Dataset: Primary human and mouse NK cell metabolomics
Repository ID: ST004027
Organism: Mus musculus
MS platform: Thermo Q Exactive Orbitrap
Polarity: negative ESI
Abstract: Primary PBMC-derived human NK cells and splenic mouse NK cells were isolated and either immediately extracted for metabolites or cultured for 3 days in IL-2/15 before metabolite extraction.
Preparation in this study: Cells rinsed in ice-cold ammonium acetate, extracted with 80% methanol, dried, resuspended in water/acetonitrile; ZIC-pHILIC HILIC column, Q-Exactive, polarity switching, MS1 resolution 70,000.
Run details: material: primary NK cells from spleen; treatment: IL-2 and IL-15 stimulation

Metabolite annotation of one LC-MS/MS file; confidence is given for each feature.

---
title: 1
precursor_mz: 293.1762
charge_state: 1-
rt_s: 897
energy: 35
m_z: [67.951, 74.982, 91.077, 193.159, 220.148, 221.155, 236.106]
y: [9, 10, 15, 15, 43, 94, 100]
Main product ions: 221.155 C14H21O2-, 193.159 C13H21O-, 91.077 C4H11O2-. Ion C17H25O4-, likely [M-H]- of C17H26O4; structure open.
Chance of each structure for C17H26O4 [M-H]-: 18% CC(C)(C)C1=CC(O)(CCC(=O)O)C=C(C(C)(C)C)C1=O; 4% CCOC(=O)C1=CC(O)(C(C)(C)C)C(=O)C(C(C)(C)C)=C1; 4% (3,5-ditert-butyl-4-hydroxyphenyl) 3-hydroxypropanoate, CC(C)(C)c1cc(OC(=O)CCO)cc(C(C)(C)C)c1O; 74% other

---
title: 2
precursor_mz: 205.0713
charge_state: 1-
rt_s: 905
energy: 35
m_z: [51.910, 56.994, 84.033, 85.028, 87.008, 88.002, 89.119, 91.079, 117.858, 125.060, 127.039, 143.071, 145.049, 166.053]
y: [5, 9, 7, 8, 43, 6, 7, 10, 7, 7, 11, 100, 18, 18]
Composition C8H13O6-; not identified further.

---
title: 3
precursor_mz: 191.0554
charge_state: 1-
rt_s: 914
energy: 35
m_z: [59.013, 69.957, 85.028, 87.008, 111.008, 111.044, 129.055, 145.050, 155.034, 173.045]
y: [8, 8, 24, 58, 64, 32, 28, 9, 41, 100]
Ion formula probably C7H11O6-.

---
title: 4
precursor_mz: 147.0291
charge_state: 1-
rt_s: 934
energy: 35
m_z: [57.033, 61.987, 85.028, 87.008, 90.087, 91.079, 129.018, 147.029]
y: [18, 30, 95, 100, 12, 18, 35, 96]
Assigned ions: 129.018 C5H5O4-, 87.008 C3H3O3-, 85.028 C4H5O2-, 57.033 C3H5O-. Composition C5H7O5-; not identified further.

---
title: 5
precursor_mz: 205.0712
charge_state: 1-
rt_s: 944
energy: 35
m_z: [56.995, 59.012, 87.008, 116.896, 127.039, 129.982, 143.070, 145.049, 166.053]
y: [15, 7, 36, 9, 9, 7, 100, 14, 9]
Fragments: 143.070 C7H11O3-, 127.039 C6H7O3-, 87.008 C3H3O3-. Composition C8H13O6-; not identified further.

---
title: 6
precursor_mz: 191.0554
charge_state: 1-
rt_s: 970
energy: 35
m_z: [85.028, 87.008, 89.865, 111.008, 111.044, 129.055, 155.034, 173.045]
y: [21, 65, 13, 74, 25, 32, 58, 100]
Ion formula probably C7H11O6-.

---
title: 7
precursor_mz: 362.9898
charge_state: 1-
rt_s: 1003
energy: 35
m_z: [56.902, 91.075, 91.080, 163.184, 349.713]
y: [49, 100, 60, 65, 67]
Unassigned.

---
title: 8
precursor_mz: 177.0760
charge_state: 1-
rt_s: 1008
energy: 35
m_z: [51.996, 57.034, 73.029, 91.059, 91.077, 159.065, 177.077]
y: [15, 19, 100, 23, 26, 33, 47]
Fragments: 159.065 C7H11O4-, 91.077 C4H11O2-, 73.029 C3H5O2-, 57.034 C3H5O-. Precursor ion composition C7H13O5-; no structure assigned.

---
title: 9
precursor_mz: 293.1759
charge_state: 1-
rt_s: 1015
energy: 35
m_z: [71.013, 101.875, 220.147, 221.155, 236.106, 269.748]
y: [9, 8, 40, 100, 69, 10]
Ion C17H25O4-, likely [M-H]- of C17H26O4; structure open.
Chance of each structure for C17H26O4 [M-H]-: 18% CC(C)(C)C1=CC(O)(CCC(=O)O)C=C(C(C)(C)C)C1=O; 4% CCOC(=O)C1=CC(O)(C(C)(C)C)C(=O)C(C(C)(C)C)=C1; 4% (3,5-ditert-butyl-4-hydroxyphenyl) 3-hydroxypropanoate, CC(C)(C)c1cc(OC(=O)CCO)cc(C(C)(C)C)c1O; 74% other

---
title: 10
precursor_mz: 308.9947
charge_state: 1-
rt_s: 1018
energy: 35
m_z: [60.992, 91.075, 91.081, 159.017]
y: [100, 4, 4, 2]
Unknown.

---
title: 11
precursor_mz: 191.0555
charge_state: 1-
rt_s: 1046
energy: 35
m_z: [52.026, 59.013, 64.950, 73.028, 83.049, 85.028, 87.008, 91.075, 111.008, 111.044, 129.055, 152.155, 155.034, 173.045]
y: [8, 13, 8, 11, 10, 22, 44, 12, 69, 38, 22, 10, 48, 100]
Ion formula probably C7H11O6-.

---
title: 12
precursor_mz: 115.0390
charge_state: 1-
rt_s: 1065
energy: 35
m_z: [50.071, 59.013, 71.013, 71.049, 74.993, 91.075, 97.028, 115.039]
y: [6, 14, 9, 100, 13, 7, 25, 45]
Peaks explained: 97.028 C5H5O2-, 71.049 C4H7O-, 59.013 C2H3O2-. Ion C5H7O3-, likely [M-H]- of C5H8O3; structure open.
Chance of each structure for C5H8O3 [M-H]-: 18% 5-oxopentanoate, O=CCCCC(=O)O; 7% Levulinic acid, CC(=O)CCC(=O)O; 6% 4-hydroxypent-2-enoic acid, CC(O)C=CC(=O)O; 4% 2-Methylacetoacetic acid, CC(=O)C(C)C(=O)O; 3% 5-hydroxypent-4-enoic acid, O=C(O)CCC=CO (in silico); 62% other

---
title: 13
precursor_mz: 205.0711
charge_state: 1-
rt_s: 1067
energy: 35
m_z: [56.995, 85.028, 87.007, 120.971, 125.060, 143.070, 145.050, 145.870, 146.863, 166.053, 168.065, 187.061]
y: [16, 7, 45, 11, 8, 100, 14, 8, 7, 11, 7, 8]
Assigned ions: 187.061 C8H11O5-, 145.050 C6H9O4-, 143.070 C7H11O3-, 125.060 C7H9O2-, 87.007 C3H3O3-, 85.028 C4H5O2-. Composition C8H13O6-; not identified further.

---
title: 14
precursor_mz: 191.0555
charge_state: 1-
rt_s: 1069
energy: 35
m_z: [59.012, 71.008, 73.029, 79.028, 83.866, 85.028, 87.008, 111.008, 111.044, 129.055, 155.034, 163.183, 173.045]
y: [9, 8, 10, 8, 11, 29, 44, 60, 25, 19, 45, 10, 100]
Ion formula probably C7H11O6-.

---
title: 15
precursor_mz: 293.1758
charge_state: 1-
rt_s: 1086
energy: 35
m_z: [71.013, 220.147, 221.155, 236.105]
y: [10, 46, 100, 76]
Fragment formulas: 221.155 C14H21O2-, 71.013 C3H3O2-. Ion C17H25O4-, likely [M-H]- of C17H26O4; structure open.
Chance of each structure for C17H26O4 [M-H]-: 18% CC(C)(C)C1=CC(O)(CCC(=O)O)C=C(C(C)(C)C)C1=O; 4% CCOC(=O)C1=CC(O)(C(C)(C)C)C(=O)C(C(C)(C)C)=C1; 4% (3,5-ditert-butyl-4-hydroxyphenyl) 3-hydroxypropanoate, CC(C)(C)c1cc(OC(=O)CCO)cc(C(C)(C)C)c1O; 74% other

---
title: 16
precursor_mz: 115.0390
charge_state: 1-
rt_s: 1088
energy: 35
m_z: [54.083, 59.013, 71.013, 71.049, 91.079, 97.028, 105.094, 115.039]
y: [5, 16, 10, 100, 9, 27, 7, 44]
Assigned ions: 97.028 C5H5O2-, 71.049 C4H7O-, 71.013 C3H3O2-, 59.013 C2H3O2-. Ion C5H7O3-, likely [M-H]- of C5H8O3; structure open.
Chance of each structure for C5H8O3 [M-H]-: 18% 5-oxopentanoate, O=CCCCC(=O)O; 7% Levulinic acid, CC(=O)CCC(=O)O; 6% 4-hydroxypent-2-enoic acid, CC(O)C=CC(=O)O; 4% 2-Methylacetoacetic acid, CC(=O)C(C)C(=O)O; 3% 5-hydroxypent-4-enoic acid, O=C(O)CCC=CO (in silico); 62% other

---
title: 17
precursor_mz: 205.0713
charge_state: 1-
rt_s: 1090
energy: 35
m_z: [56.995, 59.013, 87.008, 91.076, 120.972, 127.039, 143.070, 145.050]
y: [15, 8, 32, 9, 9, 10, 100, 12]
Composition C8H13O6-; not identified further.

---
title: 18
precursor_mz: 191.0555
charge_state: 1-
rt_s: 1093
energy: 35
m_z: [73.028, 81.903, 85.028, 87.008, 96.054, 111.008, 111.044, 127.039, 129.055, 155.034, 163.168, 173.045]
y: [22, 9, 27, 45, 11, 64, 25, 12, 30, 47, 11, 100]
Peaks explained: 173.045 C7H9O5-, 111.008 C5H3O3-. Ion formula probably C7H11O6-.

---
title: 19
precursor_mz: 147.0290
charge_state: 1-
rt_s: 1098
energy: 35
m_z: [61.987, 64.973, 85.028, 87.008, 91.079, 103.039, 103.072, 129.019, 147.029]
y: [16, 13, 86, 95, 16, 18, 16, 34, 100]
Composition C5H7O5-; not identified further.

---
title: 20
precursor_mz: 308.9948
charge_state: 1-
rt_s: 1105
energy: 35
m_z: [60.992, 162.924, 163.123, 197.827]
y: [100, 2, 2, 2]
No annotation.

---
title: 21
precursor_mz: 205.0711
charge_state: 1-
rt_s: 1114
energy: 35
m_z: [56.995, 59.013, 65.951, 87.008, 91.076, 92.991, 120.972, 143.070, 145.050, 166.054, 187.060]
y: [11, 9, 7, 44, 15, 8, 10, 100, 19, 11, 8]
Composition C8H13O6-; not identified further.

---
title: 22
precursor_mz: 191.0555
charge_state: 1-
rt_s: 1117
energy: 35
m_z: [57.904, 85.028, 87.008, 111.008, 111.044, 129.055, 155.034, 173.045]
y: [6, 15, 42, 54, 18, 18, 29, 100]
Peaks explained: 173.045 C7H9O5-, 111.008 C5H3O3-, 87.008 C3H3O3-. Ion formula probably C7H11O6-.

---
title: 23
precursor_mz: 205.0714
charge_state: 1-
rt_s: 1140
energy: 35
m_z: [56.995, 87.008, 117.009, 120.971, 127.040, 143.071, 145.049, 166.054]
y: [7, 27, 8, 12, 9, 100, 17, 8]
Composition C8H13O6-; not identified further.

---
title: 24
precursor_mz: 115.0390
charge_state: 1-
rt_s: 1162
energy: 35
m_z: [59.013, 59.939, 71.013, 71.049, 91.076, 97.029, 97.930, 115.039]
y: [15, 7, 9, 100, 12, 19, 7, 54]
Ion C5H7O3-, likely [M-H]- of C5H8O3; structure open.
Chance of each structure for C5H8O3 [M-H]-: 18% 5-oxopentanoate, O=CCCCC(=O)O; 7% Levulinic acid, CC(=O)CCC(=O)O; 6% 4-hydroxypent-2-enoic acid, CC(O)C=CC(=O)O; 4% 2-Methylacetoacetic acid, CC(=O)C(C)C(=O)O; 3% 5-hydroxypent-4-enoic acid, O=C(O)CCC=CO (in silico); 62% other

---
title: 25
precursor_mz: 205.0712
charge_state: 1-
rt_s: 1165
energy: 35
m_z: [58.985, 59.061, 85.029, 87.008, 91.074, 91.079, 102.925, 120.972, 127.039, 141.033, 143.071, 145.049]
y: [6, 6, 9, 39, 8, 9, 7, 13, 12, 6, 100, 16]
Composition C8H13O6-; not identified further.

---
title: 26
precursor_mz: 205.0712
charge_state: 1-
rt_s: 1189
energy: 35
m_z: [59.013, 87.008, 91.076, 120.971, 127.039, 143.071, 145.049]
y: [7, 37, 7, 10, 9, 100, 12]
Fragments: 145.049 C6H9O4-, 143.071 C7H11O3-, 87.008 C3H3O3-. Composition C8H13O6-; not identified further.

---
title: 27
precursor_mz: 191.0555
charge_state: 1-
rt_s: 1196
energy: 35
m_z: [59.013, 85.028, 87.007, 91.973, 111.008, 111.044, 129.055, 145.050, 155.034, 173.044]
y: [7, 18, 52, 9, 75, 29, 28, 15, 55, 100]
Ion formula probably C7H11O6-.

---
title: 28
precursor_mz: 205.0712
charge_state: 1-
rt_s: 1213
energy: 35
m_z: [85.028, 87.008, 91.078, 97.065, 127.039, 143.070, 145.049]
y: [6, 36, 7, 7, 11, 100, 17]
Peaks explained: 143.070 C7H11O3-, 87.008 C3H3O3-. Composition C8H13O6-; not identified further.

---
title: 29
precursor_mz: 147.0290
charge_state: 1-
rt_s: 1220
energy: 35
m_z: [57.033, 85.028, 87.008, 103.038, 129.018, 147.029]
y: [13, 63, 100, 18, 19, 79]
Composition C5H7O5-; not identified further.
